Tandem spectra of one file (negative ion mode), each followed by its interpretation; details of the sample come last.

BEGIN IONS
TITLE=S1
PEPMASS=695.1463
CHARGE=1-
227.0349 15 C13H7O4-
255.0298 60
256.0352 5
283.0247 100
284.0317 24
285.0404 85 C15H9O6-
286.0440 5
327.0511 4 C17H11O7-
446.0852 18 C21H18O11-•
447.0930 15 C21H19O11-
489.1036 45 C23H21O12-
531.1122 6
651.1562 55 C29H31O17- (CO2 lost)
652.1591 6
END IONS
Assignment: Likely formula C30H32O19 ([M-H]-, ion C30H31O19-). Collision energy 27.5.
Chance of each structure for C30H32O19 [M-H]-: 0.30 Kaempferol 3-(6''-malonylglucoside)-7-glucoside, O=C(O)CC(=O)OCC1OC(Oc2c(-c3ccc(O)cc3)oc3cc(OC4OC(CO)C(O)C(O)C4O)cc(O)c3c2=O)C(O)C(O)C1O; 0.04 O=C(O)CC(=O)OCC1OC(Oc2cc(O)c3c(=O)c(OC4OC(CO)C(O)C(O)C4O)c(-c4ccc(O)cc4)oc3c2)C(O)C(O)C1O (in silico); 0.66 not listed

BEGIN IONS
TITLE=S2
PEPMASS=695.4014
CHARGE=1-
59.0137 4 C2H3O2-
61.9883 18
473.3268 100 C29H45O5-
474.3302 11
END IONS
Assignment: Composition C37H59O12-; not identified further. Collision energy 27.5.

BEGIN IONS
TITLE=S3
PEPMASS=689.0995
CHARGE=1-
151.0037 7
169.0143 7 C7H5O5-
229.0507 7 C13H9O4-
257.0453 5 C14H9O5-
285.0404 100 C15H9O6-
286.0435 6
313.0564 15 C13H13O9-
599.1039 8 C28H23O15- (C2H2O4 lost)
END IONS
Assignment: Composition C30H25O19-; not identified further. Collision energy 27.5.

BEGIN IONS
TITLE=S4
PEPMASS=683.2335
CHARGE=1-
133.0295 45 C8H5O2-
135.0453 10 C8H7O2-
161.0244 100 C9H5O3-
175.0399 5 C10H7O3-
179.0347 5 C9H7O4-
653.2235 35 C34H37O13- (CH2O lost)
654.2281 5
665.2235 24 C35H37O13- (H2O lost)
683.2327 12 precursor
END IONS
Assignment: Likely formula C35H40O14 ([M-H]-, ion C35H39O14-). Collision energy 27.5.

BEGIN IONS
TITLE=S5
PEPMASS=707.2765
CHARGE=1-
59.0138 100 C2H3O2-
71.0138 24 C3H3O2-
73.0294 15 C3H5O2-
85.0294 7 C4H5O2-
89.0245 13 C3H5O3-
101.0245 14 C4H5O3-
113.0246 15 C5H5O3-
119.0351 5 C4H7O4-
125.0245 6 C6H5O3-
161.0461 6 C6H9O5-
499.2553 9 C25H39O10-
517.2648 26 C25H41O11-
535.2753 4 C25H43O12-
559.2744 8
577.2858 9 C27H45O13-
END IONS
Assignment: Tentative composition C31H47O18-. Collision energy 27.5.

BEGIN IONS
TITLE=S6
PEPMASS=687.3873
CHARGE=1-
61.9883 25
78.9590 32 O3P-
152.9958 39 C3H6O5P-
167.1084 5 C10H15O2-
171.0063 4 C3H8O6P-
179.1438 4 C12H19O-
195.1388 12 C12H19O2-
205.1232 9 C13H17O2-
223.1339 59 C13H19O3-
227.0331 5 C6H12O7P-
253.2171 28 C16H29O2-
359.1262 4 C16H24O7P-
433.1644 5 C19H30O9P-
451.1737 100 C19H32O10P-
452.1744 8
687.3870 35 precursor
END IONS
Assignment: Composition C35H60O11P-; not identified further. Collision energy 27.5.

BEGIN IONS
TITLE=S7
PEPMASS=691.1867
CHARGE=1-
85.0295 14 C4H5O2-
87.0087 6 C3H3O3-
93.0346 16 C6H5O-
173.0453 9 C7H9O5-
191.0560 100 C7H11O6-
227.0713 8 C14H11O3-
691.1870 48 precursor
END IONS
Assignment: Likely formula C32H36O17 ([M-H]-, ion C32H35O17-). Collision energy 27.5.

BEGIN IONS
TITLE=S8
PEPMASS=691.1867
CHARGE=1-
85.0295 14 C4H5O2-
87.0087 6 C3H3O3-
93.0346 16 C6H5O-
173.0453 9 C7H9O5-
191.0560 100 C7H11O6-
227.0713 8 C14H11O3-
691.1870 48 precursor
END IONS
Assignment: Likely formula C32H36O17 ([M-H]-, ion C32H35O17-). Collision energy 27.5.

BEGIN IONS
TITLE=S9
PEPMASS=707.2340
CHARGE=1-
59.0138 12 C2H3O2-
95.0139 9 C5H3O2-
107.0139 7
123.0088 28
125.0245 40 C6H5O3-
137.0244 8 C7H5O3-
139.0037 13
140.0119 8 C6H4O4-•
150.0323 11 C8H6O3-•
166.9983 10
168.0065 12 C7H4O5-•
169.0142 50 C7H5O5-
183.0298 18 C8H7O5-
485.3283 15
510.1523 28 C27H26O10-•
511.1575 7
689.2220 10
707.2339 100 precursor
END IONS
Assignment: Composition C37H39O14-; not identified further. Collision energy 27.5.

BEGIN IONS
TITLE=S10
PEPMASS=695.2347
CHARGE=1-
59.0138 12 C2H3O2-
61.9883 21
71.0138 6 C3H3O2-
117.0348 10 C8H5O-
132.0218 17
134.0375 39 C8H6O2-•
136.0167 37 C7H4O3-•
145.0296 28 C9H5O2-
151.0401 33 C8H7O3-
160.0166 72
175.0400 85 C10H7O3-
193.0506 48 C10H9O4-
307.0829 12 C15H15O7-
327.1233 12 C19H19O5-
337.0927 100 C16H17O8-
343.1186 11 C19H19O6-
357.1342 13 C20H21O6-
695.2343 37 precursor
END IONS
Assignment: Composition C36H39O14-; not identified further. Collision energy 27.5.

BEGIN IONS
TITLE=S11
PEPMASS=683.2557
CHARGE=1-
59.0138 35 C2H3O2-
71.0138 19 C3H3O2-
73.0295 23 C3H5O2-
88.9880 11 C2HO4-
101.0245 16 C4H5O3-
119.0502 17 C8H7O-
133.0297 10 C8H5O2-
135.0299 11 C4H7O5-
135.0453 13 C8H7O2-
147.0815 31 C10H11O-
161.0245 22 C9H5O3-
163.0402 22 C9H7O3-
179.0348 11 C9H7O4-
281.0658 10
299.1644 9
479.2289 8 C25H35O9-
521.2391 100 C27H37O10-
639.2648 19 C31H43O14- (CO2 lost)
END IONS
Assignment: Likely formula C32H44O16 ([M-H]-, ion C32H43O16-). Collision energy 27.5.

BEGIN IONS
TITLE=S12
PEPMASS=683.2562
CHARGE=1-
59.0138 33 C2H3O2-
71.0138 17 C3H3O2-
73.0295 26 C3H5O2-
88.9881 8 C2HO4-
101.0244 16 C4H5O3-
119.0502 18 C8H7O-
133.0295 9 C8H5O2-
135.0298 13 C4H7O5-
135.0452 10 C8H7O2-
147.0815 35 C10H11O-
161.0245 28 C9H5O3-
162.0277 9
163.0403 25 C9H7O3-
179.0351 9 C9H7O4-
299.1650 12 C19H23O3-
521.2391 100 C27H37O10-
522.2415 11
639.2653 19 C31H43O14- (CO2 lost)
END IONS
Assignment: Likely formula C32H44O16 ([M-H]-, ion C32H43O16-). Collision energy 27.5.

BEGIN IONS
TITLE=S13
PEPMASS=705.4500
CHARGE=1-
78.9591 9
110.9853 7 CH4O4P-
277.2171 100 C18H29O2-
278.2205 6
705.4525 6 precursor
END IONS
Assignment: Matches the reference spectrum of *OCC(COP(=O)(O)OC)O* with * = 2 chains, 36:6 in total: C40H67O8P, ion [M-H]-. Collision energy 27.5.

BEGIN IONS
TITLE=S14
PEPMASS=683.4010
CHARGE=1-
59.0138 38 C2H3O2-
71.0138 48 C3H3O2-
73.0295 26 C3H5O2-
85.0295 21 C4H5O2-
101.0244 37 C4H5O3-
113.0245 17 C5H5O3-
135.0452 36 C8H7O2-
147.0815 13 C10H11O-
161.0245 37 C9H5O3-
177.0557 15 C10H9O3-
179.0350 44 C9H7O4-
221.0454 21 C11H9O5-
251.0560 25 C12H11O6-
281.0666 48 C13H13O7-
341.0880 25 C15H17O9-
521.2392 40
621.4005 17 C35H57O9- (CH2O3 lost)
683.4008 100 precursor
END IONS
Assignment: Likely formula C36H60O12 ([M-H]-, ion C36H59O12-). Collision energy 27.5.

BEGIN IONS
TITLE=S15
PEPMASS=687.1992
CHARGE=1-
71.0502 7 C4H7O-
97.0295 11 C5H5O2-
139.0401 100 C7H7O3-
345.0824 56 C14H17O10-
END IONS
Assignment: The ion is best explained as C26H39O21-. Collision energy 27.5.

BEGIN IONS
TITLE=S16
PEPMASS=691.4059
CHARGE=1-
59.0138 41 C2H3O2-
61.9883 12
78.9592 5
451.3230 8 C30H43O3-
469.3323 100 C30H45O4-
470.3355 13
END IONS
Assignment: Composition C38H59O11-; not identified further. Collision energy 27.5.

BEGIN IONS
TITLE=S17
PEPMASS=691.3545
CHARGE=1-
59.0138 9 C2H3O2-
61.9883 15
71.0138 6 C3H3O2-
83.0503 4 C5H7O-
97.0660 4 C6H9O-
101.0245 6 C4H5O3-
151.1129 11 C10H15O-
169.1235 75 C10H17O2-
209.1182 48 C12H17O3-
213.1129 9 C11H17O4-
227.1286 5 C12H19O4-
253.0928 4 C9H17O8-
449.2006 5
659.3281 100 C32H51O14- (CH4O lost)
660.3312 12
691.3539 10 precursor
END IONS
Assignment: Composition C33H55O15-; not identified further. Collision energy 27.5.

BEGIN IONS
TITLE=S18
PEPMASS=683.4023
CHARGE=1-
59.0138 21 C2H3O2-
71.0138 41 C3H3O2-
73.0295 18 C3H5O2-
83.0139 8 C4H3O2-
85.0295 20 C4H5O2-
101.0245 30 C4H5O3-
113.0245 13 C5H5O3-
133.0296 25 C8H5O2-
135.0452 7 C8H7O2-
145.0297 8 C9H5O2-
161.0245 63 C9H5O3-
161.0444 10
459.3491 8 C29H47O4-
521.2396 13
621.4012 11 C35H57O9- (CH2O3 lost)
653.2250 15
665.2238 11
683.4012 100 precursor
END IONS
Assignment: Likely formula C36H60O12 ([M-H]-, ion C36H59O12-). Collision energy 27.5.

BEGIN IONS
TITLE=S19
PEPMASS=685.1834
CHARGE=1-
85.0295 7 C4H5O2-
191.0561 100 C7H11O6-
343.0671 33 C14H15O10-
END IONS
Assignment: Best formula C26H38O21 as [M-H]-; not identified further. Collision energy 27.5.

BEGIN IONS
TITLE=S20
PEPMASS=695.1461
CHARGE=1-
227.0346 14 C13H7O4-
255.0298 56
256.0334 5
283.0246 100
284.0316 23
285.0403 86 C15H9O6-
286.0444 5
327.0507 7 C17H11O7-
446.0834 17
447.0923 15
489.1035 41 C23H21O12-
490.1106 5
531.1152 6 C25H23O13-
651.1561 58 C29H31O17- (CO2 lost)
652.1596 8
END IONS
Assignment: Likely formula C30H32O19 ([M-H]-, ion C30H31O19-). Collision energy 27.5.
Chance of each structure for C30H32O19 [M-H]-: 0.30 Kaempferol 3-(6''-malonylglucoside)-7-glucoside, O=C(O)CC(=O)OCC1OC(Oc2c(-c3ccc(O)cc3)oc3cc(OC4OC(CO)C(O)C(O)C4O)cc(O)c3c2=O)C(O)C(O)C1O; 0.04 O=C(O)CC(=O)OCC1OC(Oc2cc(O)c3c(=O)c(OC4OC(CO)C(O)C(O)C4O)c(-c4ccc(O)cc4)oc3c2)C(O)C(O)C1O (in silico); 0.66 not listed

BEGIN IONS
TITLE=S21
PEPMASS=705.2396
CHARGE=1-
59.0138 5 C2H3O2-
107.0141 5
123.0088 5
124.0167 5
125.0245 100 C6H5O3-
140.0115 4
168.0065 12 C7H4O5-•
169.0142 99 C7H5O5-
347.0772 9 C17H15O8-
705.2371 68 precursor
END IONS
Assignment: Likely formula C34H42O16 ([M-H]-, ion C34H41O16-). Collision energy 27.5.

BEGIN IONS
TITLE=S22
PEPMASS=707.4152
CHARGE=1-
61.9883 15
78.9590 40 O3P-
152.9958 42 C3H6O5P-
183.1392 8 C11H19O2-
211.1339 100 C12H19O3-
212.1373 5
227.0323 5 C6H12O7P-
253.2172 23 C16H29O2-
277.2172 24 C18H29O2-
278.2206 28
279.2238 9
439.1750 7 C18H32O10P-
471.2000 85 C19H36O11P-
472.2033 5
707.4135 34 precursor
END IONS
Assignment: Composition C35H64O12P-; not identified further. Class: Glycerophospholipids. Collision energy 27.5.

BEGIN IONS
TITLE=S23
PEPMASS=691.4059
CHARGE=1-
59.0138 70 C2H3O2-
61.9883 67
78.9590 5
469.3320 100 C30H45O4-
470.3358 13
END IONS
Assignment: Composition C38H59O11-; not identified further. Class: Prenol lipids. Collision energy 27.5.

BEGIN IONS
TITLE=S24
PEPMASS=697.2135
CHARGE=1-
109.0296 6 C6H5O2-
133.0296 40 C8H5O2-
135.0453 31 C8H7O2-
136.0169 5
161.0244 100 C9H5O3-
163.0403 4 C9H7O3-
166.0274 4
178.0270 7
179.0350 21 C9H7O4-
181.0508 9 C9H9O4-
193.0505 10 C10H9O4-
221.0451 4 C11H9O5-
323.0771 35 C15H15O8-
517.1355 6 C25H25O12-
534.1376 6
697.2134 56 precursor
END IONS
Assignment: Likely formula C35H38O15 ([M-H]-, ion C35H37O15-). Collision energy 27.5.

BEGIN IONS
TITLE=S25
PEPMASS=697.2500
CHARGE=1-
59.0138 21 C2H3O2-
119.0502 28 C8H7O-
134.0374 51 C8H6O2-•
149.0609 16 C9H9O2-
160.0166 43
163.0401 20 C9H7O3-
175.0399 52 C10H7O3-
176.0479 24 C10H8O3-•
191.0714 41 C11H11O3-
193.0504 75 C10H9O4-
235.0611 100 C12H11O5-
265.0714 62 C13H13O6-
283.0974 26 C17H15O4-
295.0819 88 C14H15O7-
311.0924 60 C18H15O5-
326.1154 31 C19H18O5-•
341.1393 57 C20H21O5-
355.1034 16 C16H19O9-
END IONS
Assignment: Composition C36H41O14-; not identified further. Collision energy 27.5.

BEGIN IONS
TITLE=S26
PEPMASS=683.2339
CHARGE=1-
71.0138 7 C3H3O2-
101.0245 4 C4H5O3-
133.0295 42 C8H5O2-
135.0452 10 C8H7O2-
161.0243 100 C9H5O3-
175.0397 5 C10H7O3-
179.0347 5 C9H7O4-
653.2237 35 C34H37O13- (CH2O lost)
654.2264 4
665.2239 24 C35H37O13- (H2O lost)
683.2339 14 precursor
END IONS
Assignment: Likely formula C35H40O14 ([M-H]-, ion C35H39O14-). Collision energy 27.5.

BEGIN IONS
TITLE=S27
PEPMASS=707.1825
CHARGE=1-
85.0295 5 C4H5O2-
191.0561 100 C7H11O6-
353.0876 16 C16H17O9-
END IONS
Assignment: Composition C32H35O18-; not identified further. Collision energy 27.5.
Chance of each structure for C16H18O9 [2M-H]-: 0.30 Chlorogenic Acid, O=C(C=Cc1ccc(O)c(O)c1)OC1CC(O)(C(=O)O)CC(O)C1O; 0.70 not listed

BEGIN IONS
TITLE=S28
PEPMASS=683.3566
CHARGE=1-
61.9883 24
197.0221 7 C6H10ClO5-
423.3275 10 C29H43O2-
441.3382 16 C29H45O3-
455.3158 4 C23H48ClO6-
485.3272 100
486.3308 10
503.3376 11 C30H47O6-
683.3574 16 precursor
END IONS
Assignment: Composition C36H56ClO10-; not identified further. Collision energy 27.5.

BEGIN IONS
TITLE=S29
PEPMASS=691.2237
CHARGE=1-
59.0138 18 C2H3O2-
71.0138 14 C3H3O2-
95.0138 13 C5H3O2-
123.0089 41
125.0245 25 C6H5O3-
139.0036 19
162.0322 13 C9H6O3-•
166.9986 20
169.0143 35 C7H5O5-
317.0658 11
331.0820 16 C17H15O7-
332.0900 67 C17H16O7-•
333.0966 19
387.1086 12 C20H19O8-
481.1519 13 C26H25O9-
493.1507 38 C27H25O9-
511.1606 37 C27H27O10-
691.2230 100 precursor
END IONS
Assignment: Likely formula C33H40O16 ([M-H]-, ion C33H39O16-). Collision energy 27.5.

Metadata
Species named by the depositors: Rosa multiflora
MS platform: Q Exactive
Data set: Reference metabolome of Rosa multiflora, several tissues, redundant spectra removed
